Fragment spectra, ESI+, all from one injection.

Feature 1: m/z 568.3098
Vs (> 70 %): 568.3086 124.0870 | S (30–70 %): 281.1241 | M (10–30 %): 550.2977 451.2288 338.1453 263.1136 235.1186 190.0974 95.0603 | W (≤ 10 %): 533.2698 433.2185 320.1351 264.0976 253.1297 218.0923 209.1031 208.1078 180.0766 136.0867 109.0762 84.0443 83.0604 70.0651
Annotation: Likely formula C25H41N7O8 ([M+H]+, ion C25H42N7O8+). Likely class: Polypeptides. tR 200 s.
Fragment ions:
  568.3086 = C25H42N7O8+ precursor
  550.2977 = C25H40N7O7+ (H2O lost)
  533.2698 = C25H37N6O7+ (H2O + NH3 lost)
  451.2288 = C20H31N6O6+ (C5H11NO2 lost)
  433.2185 = C20H29N6O5+ (C5H13NO3 lost)
  338.1453 = C14H20N5O5+
  264.0976 = C12H14N3O4+
  263.1136 = C12H15N4O3+
  253.1297 = C11H17N4O3+
  235.1186 = C11H15N4O2+
  218.0923 = C11H12N3O2+
  209.1031 = C9H13N4O2+
  208.1078 = C10H14N3O2+
  190.0974 = C10H12N3O+
  180.0766 = C8H10N3O2+
  136.0867 = C7H10N3+
  124.0870 = C6H10N3+
  109.0762 = C6H9N2+
  95.0603 = C5H7N2+
  84.0443 = C4H6NO+
  83.0604 = C4H7N2+
  70.0651 = C4H8N+

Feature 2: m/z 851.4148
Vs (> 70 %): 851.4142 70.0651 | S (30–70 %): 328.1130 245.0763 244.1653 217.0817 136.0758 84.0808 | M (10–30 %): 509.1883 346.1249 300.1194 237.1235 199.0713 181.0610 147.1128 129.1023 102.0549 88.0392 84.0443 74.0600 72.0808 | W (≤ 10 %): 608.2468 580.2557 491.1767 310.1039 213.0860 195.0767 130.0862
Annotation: Likely formula C38H58N8O14 ([M+H]+, ion C38H59N8O14+). tR 201 s.
Candidates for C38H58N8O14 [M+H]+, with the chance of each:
  CC(C)C(NC(=O)C(Cc1ccc(O)cc1)NC(=O)C(NC(=O)C(CCC(=O)O)NC(=O)C(N)CC(=O)O)C(C)O)C(=O)N1CCCC1C(=O)NC(CCCCN)C(=O)O (in silico), p=15%
  other, p=85%
Fragment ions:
  851.4142 = C38H59N8O14+ precursor
  245.0763 = C9H13N2O6+
  244.1653 = C11H22N3O3+
  237.1235 = C12H17N2O3+
  217.0817 = C8H13N2O5+
  199.0713 = C8H11N2O4+
  195.0767 = C9H11N2O3+
  181.0610 = C8H9N2O3+
  147.1128 = C6H15N2O2+
  136.0758 = C8H10NO+
  130.0862 = C6H12NO2+
  129.1023 = C6H13N2O+
  102.0549 = C4H8NO2+
  88.0392 = C3H6NO2+
  84.0808 = C5H10N+
  84.0443 = C4H6NO+
  74.0600 = C3H8NO+
  72.0808 = C4H10N+
  70.0651 = C4H8N+

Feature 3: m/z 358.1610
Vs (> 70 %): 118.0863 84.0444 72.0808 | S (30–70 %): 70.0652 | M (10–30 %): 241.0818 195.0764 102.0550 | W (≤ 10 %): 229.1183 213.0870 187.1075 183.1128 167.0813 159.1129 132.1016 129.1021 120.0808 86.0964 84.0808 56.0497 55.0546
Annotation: Composition C15H24N3O7+; not identified further. tR 201 s.
Fragment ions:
  241.0818 = C10H13N2O5+ (C5H11NO2 lost)
  229.1183 = C10H17N2O4+ (C5H7NO3 lost)
  213.0870 = C9H13N2O4+ (C6H11NO3 lost)
  195.0764 = C9H11N2O3+ (C6H13NO4 lost)
  187.1075 = C8H15N2O3+ (C7H9NO4 lost)
  183.1128 = C9H15N2O2+ (C6H9NO5 lost)
  167.0813 = C8H11N2O2+ (C7H13NO5 lost)
  159.1129 = C7H15N2O2+ (C8H9NO5 lost)
  132.1016 = C6H14NO2+
  129.1021 = C6H13N2O+
  120.0808 = C8H10N+
  118.0863 = C5H12NO2+
  102.0550 = C4H8NO2+
  86.0964 = C5H12N+
  84.0808 = C5H10N+
  84.0444 = C4H6NO+
  72.0808 = C4H10N+
  70.0652 = C4H8N+
  56.0497 = C3H6N+
  55.0546 = C4H7+

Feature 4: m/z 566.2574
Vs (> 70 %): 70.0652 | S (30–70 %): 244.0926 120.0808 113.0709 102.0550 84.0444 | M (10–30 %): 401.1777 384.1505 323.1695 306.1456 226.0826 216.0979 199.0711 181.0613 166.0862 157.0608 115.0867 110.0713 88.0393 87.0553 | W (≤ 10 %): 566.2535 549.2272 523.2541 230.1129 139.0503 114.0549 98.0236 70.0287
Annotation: Likely formula C24H35N7O9 ([M+H]+, ion C24H36N7O9+). tR 202 s.
Candidates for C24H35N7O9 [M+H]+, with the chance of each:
  NC(=O)CC(N)C(=O)NC(CCC(=O)O)C(=O)NC(CCCNC(N)=O)C(=O)NC(Cc1ccccc1)C(=O)O (in silico), p=23%
  other, p=77%
Fragment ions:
  566.2535 = C24H36N7O9+ precursor
  401.1777 = C15H25N6O7+ (C9H11NO2 lost)
  384.1505 = C15H22N5O7+ (C9H14N2O2 lost)
  323.1695 = C14H27O8+
  244.0926 = C9H14N3O5+
  230.1129 = C9H16N3O4+
  226.0826 = C9H12N3O4+
  216.0979 = C8H14N3O4+
  199.0711 = C8H11N2O4+
  181.0613 = C8H9N2O3+
  166.0862 = C9H12NO2+
  157.0608 = C6H9N2O3+
  139.0503 = C6H7N2O2+
  120.0808 = C8H10N+
  115.0867 = C5H11N2O+
  114.0549 = C5H8NO2+
  113.0709 = C5H9N2O+
  110.0713 = C5H8N3+
  102.0550 = C4H8NO2+
  98.0236 = C4H4NO2+
  88.0393 = C3H6NO2+
  87.0553 = C3H7N2O+
  84.0444 = C4H6NO+
  70.0652 = C4H8N+
  70.0287 = C3H4NO+

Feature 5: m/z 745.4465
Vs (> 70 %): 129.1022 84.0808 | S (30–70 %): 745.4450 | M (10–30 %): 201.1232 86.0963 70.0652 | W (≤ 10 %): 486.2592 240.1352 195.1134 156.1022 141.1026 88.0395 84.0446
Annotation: Likely formula C33H60N8O11 ([M+H]+, ion C33H61N8O11+). Likely class: Polypeptides. tR 203 s.
Fragment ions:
  745.4450 = C33H61N8O11+ precursor
  240.1352 = C11H18N3O3+
  201.1232 = C9H17N2O3+
  195.1134 = C10H15N2O2+
  156.1022 = C8H14NO2+
  141.1026 = C7H13N2O+
  129.1022 = C6H13N2O+
  88.0395 = C3H6NO2+
  86.0963 = C5H12N+
  84.0808 = C5H10N+
  84.0446 = C4H6NO+
  70.0652 = C4H8N+

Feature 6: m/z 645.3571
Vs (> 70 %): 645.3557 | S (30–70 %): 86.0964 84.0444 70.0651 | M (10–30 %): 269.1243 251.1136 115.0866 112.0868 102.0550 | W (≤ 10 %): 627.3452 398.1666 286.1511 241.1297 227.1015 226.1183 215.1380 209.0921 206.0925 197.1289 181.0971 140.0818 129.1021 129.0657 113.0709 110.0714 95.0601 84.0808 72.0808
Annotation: Likely formula C27H48N8O10 ([M+H]+, ion C27H49N8O10+). tR 203 s.
Fragment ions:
  645.3557 = C27H49N8O10+ precursor
  627.3452 = C27H47N8O9+ (H2O lost)
  398.1666 = C16H24N5O7+
  286.1511 = C11H20N5O4+
  269.1243 = C11H17N4O4+
  241.1297 = C10H17N4O3+
  227.1015 = C8H13N5O3+•
  226.1183 = C10H16N3O3+
  209.0921 = C10H13N2O3+
  206.0925 = C10H12N3O2+
  197.1289 = C10H17N2O2+
  181.0971 = C9H13N2O2+
  140.0818 = C6H10N3O+
  129.1021 = C6H13N2O+
  129.0657 = C5H9N2O2+
  115.0866 = C5H11N2O+
  113.0709 = C5H9N2O+
  112.0868 = C5H10N3+
  110.0714 = C5H8N3+
  102.0550 = C4H8NO2+
  95.0601 = C5H7N2+
  86.0964 = C5H12N+
  84.0808 = C5H10N+
  84.0444 = C4H6NO+
  72.0808 = C4H10N+
  70.0651 = C4H8N+

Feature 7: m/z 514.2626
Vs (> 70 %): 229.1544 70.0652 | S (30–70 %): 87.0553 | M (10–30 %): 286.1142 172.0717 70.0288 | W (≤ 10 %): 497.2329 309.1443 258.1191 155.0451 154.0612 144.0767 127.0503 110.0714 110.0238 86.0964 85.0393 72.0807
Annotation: Likely formula C21H35N7O8 ([M+H]+, ion C21H36N7O8+). tR 203 s.
Fragment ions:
  309.1443 = C15H21N2O5+
  286.1142 = C10H16N5O5+
  229.1544 = C11H21N2O3+
  172.0717 = C6H10N3O3+
  155.0451 = C6H7N2O3+
  154.0612 = C6H8N3O2+
  144.0767 = C5H10N3O2+
  127.0503 = C5H7N2O2+
  110.0714 = C5H8N3+
  110.0238 = C5H4NO2+
  87.0553 = C3H7N2O+
  86.0964 = C5H12N+
  85.0393 = C3H5N2O+
  72.0807 = C4H10N+
  70.0652 = C4H8N+
  70.0288 = C3H4NO+

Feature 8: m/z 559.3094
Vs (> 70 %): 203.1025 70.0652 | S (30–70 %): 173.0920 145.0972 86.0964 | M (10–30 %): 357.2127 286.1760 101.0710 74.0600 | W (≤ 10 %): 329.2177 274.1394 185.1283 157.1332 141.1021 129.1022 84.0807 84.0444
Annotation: Likely formula C24H42N6O9 ([M+H]+, ion C24H43N6O9+). Likely class: Polypeptides. tR 204 s.
Candidates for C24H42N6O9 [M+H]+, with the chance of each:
  CC(C)CC(NC(=O)C(C)NC(=O)C(N)C(C)O)C(=O)NC(C)C(=O)N1CCCC1C(=O)NC(CO)C(=O)O (in silico), p=11%
  other, p=89%
Fragment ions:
  329.2177 = C15H29N4O4+
  286.1760 = C13H24N3O4+
  274.1394 = C11H20N3O5+
  203.1025 = C8H15N2O4+
  185.1283 = C9H17N2O2+
  173.0920 = C7H13N2O3+
  157.1332 = C8H17N2O+
  145.0972 = C6H13N2O2+
  141.1021 = C7H13N2O+
  129.1022 = C6H13N2O+
  101.0710 = C4H9N2O+
  86.0964 = C5H12N+
  84.0807 = C5H10N+
  84.0444 = C4H6NO+
  74.0600 = C3H8NO+
  70.0652 = C4H8N+

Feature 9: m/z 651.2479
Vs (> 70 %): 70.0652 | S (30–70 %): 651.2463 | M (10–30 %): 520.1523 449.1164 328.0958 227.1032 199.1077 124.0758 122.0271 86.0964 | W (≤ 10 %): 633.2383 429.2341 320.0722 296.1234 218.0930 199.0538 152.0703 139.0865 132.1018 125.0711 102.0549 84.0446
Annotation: Level 4: C34H31FN8O5 | [M+H]+. tR 204 s.
Fragment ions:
  651.2463 = C34H32FN8O5+ precursor
  633.2383 = C34H30FN8O4+ (H2O lost)
  320.0722 = C19H11FNO3+
  296.1234 = C13H18N3O5+
  199.1077 = C9H15N2O3+
  152.0703 = C8H10NO2+
  139.0865 = C7H11N2O+
  132.1018 = C6H14NO2+
  124.0758 = C7H10NO+
  122.0271 = C6H3FN2+•
  102.0549 = C4H8NO2+
  86.0964 = C5H12N+
  84.0446 = C4H6NO+
  70.0652 = C4H8N+

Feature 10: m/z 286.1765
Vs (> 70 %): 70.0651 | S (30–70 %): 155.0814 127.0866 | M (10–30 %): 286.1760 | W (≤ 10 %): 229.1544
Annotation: Composition C13H24N3O4+; not identified further. tR 204 s.
Fragment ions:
  286.1760 = C13H24N3O4+ precursor
  229.1544 = C11H21N2O3+ (C2H3NO lost)
  155.0814 = C7H11N2O2+ (C6H13NO2 lost)
  127.0866 = C6H11N2O+ (C7H13NO3 lost)
  70.0651 = C4H8N+

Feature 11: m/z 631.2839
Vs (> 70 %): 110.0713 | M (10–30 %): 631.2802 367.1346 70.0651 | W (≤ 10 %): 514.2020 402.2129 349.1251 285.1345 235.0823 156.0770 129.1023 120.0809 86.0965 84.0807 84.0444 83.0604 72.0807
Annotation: Likely formula C28H38N8O9 ([M+H]+, ion C28H39N8O9+). Likely class: Polypeptides. tR 205 s.
Candidates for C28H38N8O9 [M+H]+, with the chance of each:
  CC(C)C(NC(=O)C(Cc1ccccc1)NC(=O)C(Cc1cnc[nH]1)NC(=O)C(CC(=O)O)NC(=O)C(N)CC(N)=O)C(=O)O (in silico), p=21%
  other, p=79%
Fragment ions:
  631.2802 = C28H39N8O9+ precursor
  367.1346 = C14H19N6O6+
  285.1345 = C15H17N4O2+
  235.0823 = C10H11N4O3+
  156.0770 = C6H10N3O2+
  129.1023 = C6H13N2O+
  120.0809 = C8H10N+
  110.0713 = C5H8N3+
  86.0965 = C5H12N+
  84.0807 = C5H10N+
  84.0444 = C4H6NO+
  83.0604 = C4H7N2+
  72.0807 = C4H10N+
  70.0651 = C4H8N+

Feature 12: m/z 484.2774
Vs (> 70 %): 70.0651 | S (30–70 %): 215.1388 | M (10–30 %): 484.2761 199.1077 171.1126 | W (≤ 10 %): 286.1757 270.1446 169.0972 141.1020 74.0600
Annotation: Likely formula C22H37N5O7 ([M+H]+, ion C22H38N5O7+). Likely class: Polypeptides. tR 206 s.
Candidates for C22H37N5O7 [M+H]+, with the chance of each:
  CC(NC(=O)C1CCCN1C(=O)C(N)C(C)O)C(=O)N1CCCC1C(=O)NC(C(=O)O)C(C)C (in silico), p=22%
  other, p=78%
Fragment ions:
  484.2761 = C22H38N5O7+ precursor
  286.1757 = C13H24N3O4+ (C9H14N2O3 lost)
  270.1446 = C12H20N3O4+
  215.1388 = C10H19N2O3+
  199.1077 = C9H15N2O3+
  171.1126 = C8H15N2O2+
  169.0972 = C8H13N2O2+
  141.1020 = C7H13N2O+
  74.0600 = C3H8NO+
  70.0651 = C4H8N+

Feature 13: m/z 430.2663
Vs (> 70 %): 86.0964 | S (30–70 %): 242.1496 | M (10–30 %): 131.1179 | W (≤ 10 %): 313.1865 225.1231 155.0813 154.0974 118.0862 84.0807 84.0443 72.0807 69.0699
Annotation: Likely formula C19H35N5O6 ([M+H]+, ion C19H36N5O6+). Likely class: Carboxylic acids and derivatives. tR 206 s.
Candidates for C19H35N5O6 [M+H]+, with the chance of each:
  CC(C)CC(N)C(=O)NC(CCC(N)=O)C(=O)NC(C)C(=O)NC(C(=O)O)C(C)C, p=24%
  CCC(C)C(N)C(=O)NC(CCC(N)=O)C(=O)NC(C)C(=O)NC(C(=O)O)C(C)C (in silico), p=15%
  other, p=61%
Fragment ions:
  313.1865 = C14H25N4O4+ (C5H11NO2 lost)
  242.1496 = C11H20N3O3+ (C8H16N2O3 lost)
  225.1231 = C11H17N2O3+
  155.0813 = C7H11N2O2+
  154.0974 = C7H12N3O+
  131.1179 = C6H15N2O+
  118.0862 = C5H12NO2+
  86.0964 = C5H12N+
  84.0807 = C5H10N+
  84.0443 = C4H6NO+
  72.0807 = C4H10N+
  69.0699 = C5H9+

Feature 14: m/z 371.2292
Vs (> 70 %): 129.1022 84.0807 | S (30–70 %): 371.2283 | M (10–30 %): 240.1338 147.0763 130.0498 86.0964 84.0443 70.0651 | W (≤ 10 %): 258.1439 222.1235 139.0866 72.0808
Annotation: Composition C17H31N4O5+; not identified further. tR 207 s.
Candidates, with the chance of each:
  Glu-Lys-Leu, CC(C)CC(NC(=O)C(CCCCN)NC(=O)C(N)CCC(=O)O)C(=O)O as [M+H-H2O]+, p=6%
  CC(C)CC(NC(=O)C(CCCCN)NC(=O)C1CCC(=O)N1)C(=O)O as [M+H]+ (in silico), p=4%
  Glu-Lys-Ile, CCC(C)C(NC(=O)C(CCCCN)NC(=O)C(N)CCC(=O)O)C(=O)O as [M+H-H2O]+, p=4%
  other, p=86%
Fragment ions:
  371.2283 = C17H31N4O5+ precursor
  258.1439 = C11H20N3O4+ (C6H11NO lost)
  240.1338 = C11H18N3O3+ (C6H13NO2 lost)
  222.1235 = C11H16N3O2+ (C6H15NO3 lost)
  147.0763 = C5H11N2O3+
  139.0866 = C7H11N2O+
  130.0498 = C5H8NO3+
  129.1022 = C6H13N2O+
  86.0964 = C5H12N+
  84.0807 = C5H10N+
  84.0443 = C4H6NO+
  72.0808 = C4H10N+
  70.0651 = C4H8N+

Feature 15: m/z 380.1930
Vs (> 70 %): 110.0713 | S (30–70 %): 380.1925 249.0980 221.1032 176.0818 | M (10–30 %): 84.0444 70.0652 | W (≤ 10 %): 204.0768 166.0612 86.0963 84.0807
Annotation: Likely formula C17H25N5O5 ([M+H]+, ion C17H26N5O5+). tR 208 s.
Fragment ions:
  380.1925 = C17H26N5O5+ precursor
  249.0980 = C11H13N4O3+ (C6H13NO2 lost)
  221.1032 = C10H13N4O2+ (C7H13NO3 lost)
  204.0768 = C10H10N3O2+ (C7H16N2O3 lost)
  176.0818 = C9H10N3O+
  166.0612 = C7H8N3O2+
  110.0713 = C5H8N3+
  86.0963 = C5H12N+
  84.0807 = C5H10N+
  84.0444 = C4H6NO+
  70.0652 = C4H8N+

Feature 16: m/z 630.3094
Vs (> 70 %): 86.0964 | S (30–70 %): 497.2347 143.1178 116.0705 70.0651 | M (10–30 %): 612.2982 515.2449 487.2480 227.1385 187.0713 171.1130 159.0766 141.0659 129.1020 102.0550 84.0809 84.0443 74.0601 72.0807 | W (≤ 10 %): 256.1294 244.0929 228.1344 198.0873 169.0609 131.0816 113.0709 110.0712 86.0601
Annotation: Likely formula C26H43N7O11 ([M+H]+, ion C26H44N7O11+). tR 208 s.
Fragment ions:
  612.2982 = C26H42N7O10+ (H2O lost)
  515.2449 = C21H35N6O9+ (C5H9NO2 lost)
  497.2347 = C21H33N6O8+ (C5H11NO3 lost)
  256.1294 = C11H18N3O4+
  244.0929 = C9H14N3O5+
  228.1344 = C10H18N3O3+
  227.1385 = C11H19N2O3+
  198.0873 = C8H12N3O3+
  187.0713 = C7H11N2O4+
  171.1130 = C8H15N2O2+
  169.0609 = C7H9N2O3+
  159.0766 = C6H11N2O3+
  143.1178 = C7H15N2O+
  141.0659 = C6H9N2O2+
  131.0816 = C5H11N2O2+
  129.1020 = C6H13N2O+
  116.0705 = C5H10NO2+
  113.0709 = C5H9N2O+
  110.0712 = C5H8N3+
  102.0550 = C4H8NO2+
  86.0964 = C5H12N+
  86.0601 = C4H8NO+
  84.0809 = C5H10N+
  84.0443 = C4H6NO+
  74.0601 = C3H8NO+
  72.0807 = C4H10N+
  70.0651 = C4H8N+

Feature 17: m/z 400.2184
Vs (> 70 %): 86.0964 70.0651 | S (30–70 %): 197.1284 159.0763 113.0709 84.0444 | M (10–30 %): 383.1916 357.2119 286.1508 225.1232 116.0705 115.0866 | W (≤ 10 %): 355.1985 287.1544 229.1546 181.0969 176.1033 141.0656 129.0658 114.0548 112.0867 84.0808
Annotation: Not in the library, but it fragments like Pyroglutamylisoleucylarginine (CCC(C)C(NC(=O)C1CCC(=O)N1)C(=O)NC(CCCN=C(N)N)C(=O)O) offset by +0.9840 = +O -HN. (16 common, 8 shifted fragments) Ion C17H30N5O6+, neutral C17H29N5O6. Suggests NH replaced by O (such as amide to acid). The formula is firmer than the structure. tR 208 s.
Fragment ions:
  383.1916 = C17H27N4O6+ (NH3 lost)
  357.2119 = C16H29N4O5+ (HNCO lost)
  225.1232 = C11H17N2O3+ (C6H13N3O3 lost)
  197.1284 = C10H17N2O2+
  176.1033 = C6H14N3O3+
  159.0763 = C6H11N2O3+
  141.0656 = C6H9N2O2+
  129.0658 = C5H9N2O2+
  116.0705 = C5H10NO2+
  115.0866 = C5H11N2O+
  114.0548 = C5H8NO2+
  113.0709 = C5H9N2O+
  112.0867 = C5H10N3+
  86.0964 = C5H12N+
  84.0808 = C5H10N+
  84.0444 = C4H6NO+
  70.0651 = C4H8N+

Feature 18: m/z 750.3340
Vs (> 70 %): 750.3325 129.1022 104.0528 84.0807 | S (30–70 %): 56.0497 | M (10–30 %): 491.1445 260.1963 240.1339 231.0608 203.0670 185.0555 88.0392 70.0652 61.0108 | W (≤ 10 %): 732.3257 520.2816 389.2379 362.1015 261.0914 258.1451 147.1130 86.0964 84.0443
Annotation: Likely formula C30H51N7O13S ([M+H]+, ion C30H52N7O13S+). Likely class: Polypeptides. tR 209 s.
Fragment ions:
  750.3325 = C30H52N7O13S+ precursor
  732.3257 = C30H50N7O12S+ (H2O lost)
  491.1445 = C18H27N4O10S+
  260.1963 = C12H26N3O3+
  258.1451 = C11H20N3O4+
  240.1339 = C11H18N3O3+
  231.0608 = C8H11N2O6+
  185.0555 = C7H9N2O4+
  147.1130 = C6H15N2O2+
  129.1022 = C6H13N2O+
  104.0528 = C4H10NS+
  88.0392 = C3H6NO2+
  86.0964 = C5H12N+
  84.0807 = C5H10N+
  84.0443 = C4H6NO+
  70.0652 = C4H8N+
  61.0108 = C2H5S+
  56.0497 = C3H6N+

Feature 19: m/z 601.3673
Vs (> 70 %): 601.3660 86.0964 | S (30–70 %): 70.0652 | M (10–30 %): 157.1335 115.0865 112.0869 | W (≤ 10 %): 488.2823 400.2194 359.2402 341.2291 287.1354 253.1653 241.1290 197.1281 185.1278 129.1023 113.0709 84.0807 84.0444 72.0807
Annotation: Likely formula C26H48N8O8 ([M+H]+, ion C26H49N8O8+). tR 210 s.
Fragment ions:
  601.3660 = C26H49N8O8+ precursor
  488.2823 = C20H38N7O7+ (C6H11NO lost)
  400.2194 = C17H30N5O6+
  359.2402 = C15H31N6O4+
  197.1281 = C10H17N2O2+
  185.1278 = C9H17N2O2+
  157.1335 = C8H17N2O+
  129.1023 = C6H13N2O+
  115.0865 = C5H11N2O+
  113.0709 = C5H9N2O+
  112.0869 = C5H10N3+
  86.0964 = C5H12N+
  84.0807 = C5H10N+
  84.0444 = C4H6NO+
  72.0807 = C4H10N+
  70.0652 = C4H8N+

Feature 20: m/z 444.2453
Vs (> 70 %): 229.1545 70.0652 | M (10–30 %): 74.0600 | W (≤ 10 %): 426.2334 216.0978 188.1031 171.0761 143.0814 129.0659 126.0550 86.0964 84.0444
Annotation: Likely formula C19H33N5O7 ([M+H]+, ion C19H34N5O7+). tR 210 s.
Fragment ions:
  426.2334 = C19H32N5O6+ (H2O lost)
  229.1545 = C11H21N2O3+
  216.0978 = C8H14N3O4+
  188.1031 = C7H14N3O3+
  171.0761 = C7H11N2O3+
  143.0814 = C6H11N2O2+
  129.0659 = C5H9N2O2+
  126.0550 = C6H8NO2+
  86.0964 = C5H12N+
  84.0444 = C4H6NO+
  74.0600 = C3H8NO+
  70.0652 = C4H8N+

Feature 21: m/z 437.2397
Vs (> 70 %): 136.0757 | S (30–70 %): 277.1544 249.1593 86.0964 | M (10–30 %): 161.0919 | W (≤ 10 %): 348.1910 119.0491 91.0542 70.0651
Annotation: Likely formula C21H32N4O6 ([M+H]+, ion C21H33N4O6+). Likely class: Polypeptides. tR 210 s.
Candidates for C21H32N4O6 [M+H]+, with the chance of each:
  CC(C)CC(NC(=O)C(N)Cc1ccc(O)cc1)C(=O)NC(C)C(=O)NC(C)C(=O)O (in silico), p=11%
  CCC(C)C(NC(=O)C(N)Cc1ccc(O)cc1)C(=O)NC(C)C(=O)NC(C)C(=O)O (in silico), p=6%
  other, p=83%
Fragment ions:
  348.1910 = C18H26N3O4+ (C3H7NO2 lost)
  277.1544 = C15H21N2O3+ (C6H12N2O3 lost)
  249.1593 = C14H21N2O2+ (C7H12N2O4 lost)
  161.0919 = C6H13N2O3+
  136.0757 = C8H10NO+
  119.0491 = C8H7O+
  91.0542 = C7H7+
  86.0964 = C5H12N+
  70.0651 = C4H8N+

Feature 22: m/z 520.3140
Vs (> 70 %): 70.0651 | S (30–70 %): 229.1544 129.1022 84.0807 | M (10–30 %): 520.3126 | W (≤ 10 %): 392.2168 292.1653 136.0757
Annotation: Likely formula C26H41N5O6 ([M+H]+, ion C26H42N5O6+). tR 210 s.
Candidates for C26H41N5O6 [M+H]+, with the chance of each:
  CCC(C)C(NC(=O)C1CCCN1C(=O)C(Cc1ccc(O)cc1)NC(=O)C(N)CCCCN)C(=O)O (in silico), p=11%
  CC(C)CC(NC(=O)C1CCCN1C(=O)C(Cc1ccc(O)cc1)NC(=O)C(N)CCCCN)C(=O)O (in silico), p=9%
  other, p=80%
Fragment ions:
  520.3126 = C26H42N5O6+ precursor
  392.2168 = C20H30N3O5+ (C6H12N2O lost)
  292.1653 = C15H22N3O3+
  229.1544 = C11H21N2O3+
  136.0757 = C8H10NO+
  129.1022 = C6H13N2O+
  84.0807 = C5H10N+
  70.0651 = C4H8N+

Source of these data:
Organism: Homo sapiens
Instrument: Q Exactive
Clinical group: cystic fibrosis
Treatment: before Trikafta
Study: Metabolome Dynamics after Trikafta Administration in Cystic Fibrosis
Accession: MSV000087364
